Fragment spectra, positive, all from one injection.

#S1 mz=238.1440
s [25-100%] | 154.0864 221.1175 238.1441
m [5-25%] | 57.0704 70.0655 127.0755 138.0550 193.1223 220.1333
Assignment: Composition C13H20NO3+; not identified further. Confidence 1.00. Observed at 2.8 min.

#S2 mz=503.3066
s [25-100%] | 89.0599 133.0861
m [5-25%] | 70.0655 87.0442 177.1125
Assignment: Main product ions: 177.1125 C8H17O4+, 133.0861 C6H13O3+, 89.0599 C4H9O2+, 87.0442 C4H7O2+. Putatively undecaethylene glycol (C22H46O12, [M+H]+): OCCOCCOCCOCCOCCOCCOCCOCCOCCOCCOCCO. Class: Organooxygen compounds. Observed at 2.9 min.

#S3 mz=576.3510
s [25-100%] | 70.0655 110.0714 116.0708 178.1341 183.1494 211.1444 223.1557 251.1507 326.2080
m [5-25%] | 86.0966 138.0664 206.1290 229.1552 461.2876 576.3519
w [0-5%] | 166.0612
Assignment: Peaks explained: 251.1507 C12H19N4O2+, 223.1557 C11H19N4O+, 211.1444 C11H19N2O2+, 183.1494 C10H19N2O+, 110.0714 C5H8N3+, 70.0655 C4H8N+. Likely formula C28H45N7O6 ([M+H]+, ion C28H46N7O6+). Class: Polypeptides. Confidence 1.00. Observed at 2.9 min.
Ranked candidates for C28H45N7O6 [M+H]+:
- 0.30 CC(C)CC(NC(=O)C1CCCN1C(=O)C(CC(C)C)NC(=O)C(N)Cc1cnc[nH]1)C(=O)N1CCCC1C(=O)O
- 0.04 CC(C)CC(N)C(=O)NC(Cc1cnc[nH]1)C(=O)N1CCCC1C(=O)NC(CC(C)C)C(=O)N1CCCC1C(=O)O (in silico)
- 0.66 none of these

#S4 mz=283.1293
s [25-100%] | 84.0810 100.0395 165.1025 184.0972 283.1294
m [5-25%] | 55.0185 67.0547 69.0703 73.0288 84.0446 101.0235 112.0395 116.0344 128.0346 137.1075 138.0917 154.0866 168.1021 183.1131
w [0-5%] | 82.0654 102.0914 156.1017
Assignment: Composition C13H19N2O5+; not identified further. Confidence 0.95. Observed at 3.0 min.

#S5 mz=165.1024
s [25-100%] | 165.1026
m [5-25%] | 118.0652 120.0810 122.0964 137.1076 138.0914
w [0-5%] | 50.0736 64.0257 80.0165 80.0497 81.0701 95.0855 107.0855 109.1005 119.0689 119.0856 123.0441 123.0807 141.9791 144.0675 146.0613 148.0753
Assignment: Composition C9H13N2O+; not identified further. Confidence 0.95. Observed at 3.1 min.
Ranked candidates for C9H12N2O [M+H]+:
- 0.06 2-cyclohexyl-2-isocyanatoacetonitrile, N#CC(N=C=O)C1CCCCC1
- 0.04 1-isocyanatocycloheptane-1-carbonitrile, N#CC1(N=C=O)CCCCCC1
- 0.90 none of these

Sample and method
Study organism: Bacteria
MS platform: Q Exactive
Study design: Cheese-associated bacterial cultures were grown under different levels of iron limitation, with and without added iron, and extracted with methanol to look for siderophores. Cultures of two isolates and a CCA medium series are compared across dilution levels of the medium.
Run details: strain: JB182
Study: Cheese culture extracts 20190516
Repository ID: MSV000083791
